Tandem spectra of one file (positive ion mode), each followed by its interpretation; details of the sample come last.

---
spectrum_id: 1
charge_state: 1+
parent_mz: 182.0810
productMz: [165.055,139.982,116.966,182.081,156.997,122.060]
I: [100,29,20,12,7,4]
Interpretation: Composition C9H12NO3+; not identified further. tR 1.6 min.
Assigned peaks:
- 122.060 = C7H8NO+
- 165.055 = C9H9O3+
- 182.081 = precursor

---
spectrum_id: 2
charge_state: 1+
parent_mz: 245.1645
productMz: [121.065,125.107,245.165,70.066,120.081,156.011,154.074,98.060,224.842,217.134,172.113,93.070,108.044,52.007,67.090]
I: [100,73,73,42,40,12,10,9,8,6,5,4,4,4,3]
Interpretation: The ion is best explained as C15H21N2O+. tR 2.3 min.
Assigned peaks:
- 70.066 = C4H8N+
- 93.070 = C7H9+
- 98.060 = C5H8NO+
- 108.044 = C6H6NO+
- 120.081 = C8H10N+
- 121.065 = C8H9O+
- 125.107 = C7H13N2+
- 172.113 = C12H14N+
- 217.134 = C13H17N2O+
- 245.165 = precursor

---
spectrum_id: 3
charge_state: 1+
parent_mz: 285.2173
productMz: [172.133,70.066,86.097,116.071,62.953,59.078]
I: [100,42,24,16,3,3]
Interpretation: C15H29N2O3+; most likely C15H28N2O3 as [M+H]+. No structure assigned. Class: Carboxylic acids and derivatives. tR 3.4 min.
Assigned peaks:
- 70.066 = C4H8N+
- 86.097 = C5H12N+
- 116.071 = C5H10NO2+
- 172.133 = C9H18NO2+
Possible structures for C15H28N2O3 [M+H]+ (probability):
- CCCCOC(=O)C1CCCN1C(=O)C(N)C(C)CC, p=13%
- CCCCOC(=O)C1CCCN1C(=O)C(N)CC(C)C, p=5%
- not listed, p=82%

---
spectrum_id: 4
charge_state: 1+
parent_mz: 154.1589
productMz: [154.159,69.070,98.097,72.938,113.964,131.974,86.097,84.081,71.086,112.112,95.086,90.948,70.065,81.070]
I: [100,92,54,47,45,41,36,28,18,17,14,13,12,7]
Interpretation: Composition C10H20N+; not identified further. tR 3.1 min.
Assigned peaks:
- 69.070 = C5H9+
- 70.065 = C4H8N+
- 71.086 = C5H11+
- 81.070 = C6H9+
- 84.081 = C5H10N+
- 86.097 = C5H12N+
- 95.086 = C7H11+
- 98.097 = C6H12N+
- 112.112 = C7H14N+
- 154.159 = precursor

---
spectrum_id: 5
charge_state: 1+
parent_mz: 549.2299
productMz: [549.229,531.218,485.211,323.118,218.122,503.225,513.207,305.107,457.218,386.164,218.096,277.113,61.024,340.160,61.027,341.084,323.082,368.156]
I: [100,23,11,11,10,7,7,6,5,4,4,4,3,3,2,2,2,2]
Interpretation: Best formula C23H27F3N10O3 as [M+H]+; not identified further. tR 2.6 min.
Assigned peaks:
- 340.160 = C12H21F3N5O3+
- 368.156 = C14H17F3N9+
- 386.164 = C17H18F2N9+
- 503.225 = C22H26F3N10O+
- 513.207 = C23H24F3N10O+
- 531.218 = C23H26F3N10O2+
- 549.229 = precursor

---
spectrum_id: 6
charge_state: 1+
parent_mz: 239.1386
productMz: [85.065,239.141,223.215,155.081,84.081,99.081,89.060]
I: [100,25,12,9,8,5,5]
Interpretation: Composition C12H19N2O3+; not identified further. tR 2.8 min.
Assigned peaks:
- 84.081 = C5H10N+
- 85.065 = C5H9O+
- 99.081 = C6H11O+
- 155.081 = C7H11N2O2+
- 239.141 = precursor
Possible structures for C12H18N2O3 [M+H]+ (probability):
- 3-(4-oxopentyl)-1,3-diazaspiro[4.4]nonane-2,4-dione, CC(=O)CCCN1C(=O)NC2(CCCC2)C1=O, p=12%
- not listed, p=88%

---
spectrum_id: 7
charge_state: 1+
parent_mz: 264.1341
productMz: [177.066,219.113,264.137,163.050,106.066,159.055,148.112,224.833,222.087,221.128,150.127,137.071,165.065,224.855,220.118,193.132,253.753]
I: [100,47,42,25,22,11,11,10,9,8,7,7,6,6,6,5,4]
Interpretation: Ion formula probably C13H18N3O3+. tR 2.8 min.
Assigned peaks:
- 106.066 = C7H8N+
- 137.071 = C7H9N2O+
- 148.112 = C10H14N+
- 150.127 = C10H16N+
- 159.055 = C9H7N2O+
- 163.050 = C8H7N2O2+
- 165.065 = C8H9N2O2+
- 177.066 = C9H9N2O2+
- 219.113 = C12H15N2O2+
- 221.128 = C12H17N2O2+
- 222.087 = C10H12N3O3+
- 264.137 = precursor

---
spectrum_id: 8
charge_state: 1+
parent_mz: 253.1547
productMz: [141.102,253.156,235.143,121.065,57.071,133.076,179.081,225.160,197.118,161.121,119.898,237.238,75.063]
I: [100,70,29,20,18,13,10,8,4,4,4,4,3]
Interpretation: C13H21N2O3+; most likely C13H20N2O3 as [M+H]+. No structure assigned. tR 3.4 min.
Assigned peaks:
- 57.071 = C4H9+
- 121.065 = C8H9O+
- 133.076 = C8H9N2+
- 141.102 = C7H13N2O+
- 179.081 = C9H11N2O2+
- 197.118 = C11H17O3+
- 225.160 = C12H21N2O2+
- 253.156 = precursor
Possible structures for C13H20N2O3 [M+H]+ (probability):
- CC(C)(C)c1cc(NC(=O)C2CCOCC2)no1 (in silico), p=15%
- CC1C(=O)N(c2cc(C(C)(C)C)on2)C(O)C1C, p=6%
- not listed, p=79%

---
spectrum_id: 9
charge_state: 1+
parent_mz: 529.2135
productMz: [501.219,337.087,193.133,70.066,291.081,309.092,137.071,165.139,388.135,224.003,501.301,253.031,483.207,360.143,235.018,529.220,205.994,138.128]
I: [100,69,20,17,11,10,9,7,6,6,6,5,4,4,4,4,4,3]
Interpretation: Level 4: C24H29FN8O3S | [M+H]+. tR 2.2 min.
Assigned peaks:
- 70.066 = C4H8N+
- 137.071 = C7H9N2O+
- 165.139 = C10H17N2+
- 388.135 = C17H19FN7OS+
- 483.207 = C23H28FN8OS+
- 501.219 = C23H30FN8O2S+
- 529.220 = precursor

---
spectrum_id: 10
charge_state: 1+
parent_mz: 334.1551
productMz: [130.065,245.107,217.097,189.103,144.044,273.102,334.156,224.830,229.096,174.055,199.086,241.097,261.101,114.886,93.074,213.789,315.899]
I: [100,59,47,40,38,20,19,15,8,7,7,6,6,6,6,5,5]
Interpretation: C20H20N3O2+; most likely C20H19N3O2 as [M+H]+. No structure assigned. Class: Indoles and derivatives. tR 3.6 min.
Assigned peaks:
- 130.065 = C9H8N+
- 144.044 = C9H6NO+
- 174.055 = C10H8NO2+
- 189.103 = C11H13N2O+
- 199.086 = C12H11N2O+
- 217.097 = C12H13N2O2+
- 241.097 = C14H13N2O2+
- 245.107 = C17H13N2+
- 261.101 = C17H13N2O+
- 273.102 = C18H13N2O+
- 334.156 = precursor

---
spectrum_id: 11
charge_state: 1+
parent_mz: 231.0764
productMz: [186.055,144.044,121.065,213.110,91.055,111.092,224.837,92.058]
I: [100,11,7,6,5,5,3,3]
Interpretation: C12H11N2O3+; most likely C12H10N2O3 as [M+H]+. No structure assigned. Class: Indoles and derivatives. tR 2.4 min.
Assigned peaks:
- 91.055 = C7H7+
- 121.065 = C8H9O+
- 144.044 = C9H6NO+
- 186.055 = C11H8NO2+

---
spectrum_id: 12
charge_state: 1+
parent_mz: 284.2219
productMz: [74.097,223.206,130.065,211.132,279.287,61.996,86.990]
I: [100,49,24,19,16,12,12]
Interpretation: Composition C16H30NO3+; not identified further. tR 3.7 min.
Assigned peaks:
- 74.097 = C4H12N+
- 130.065 = C9H8N+
- 211.132 = C12H19O3+
- 223.206 = C15H27O+

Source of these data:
Organism or sample type: Escherichia coli
MS platform: Q Exactive HF
Preparation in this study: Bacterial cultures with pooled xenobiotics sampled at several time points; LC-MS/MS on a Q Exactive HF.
Time: time point 3
Method: Q Exactive HF
Title: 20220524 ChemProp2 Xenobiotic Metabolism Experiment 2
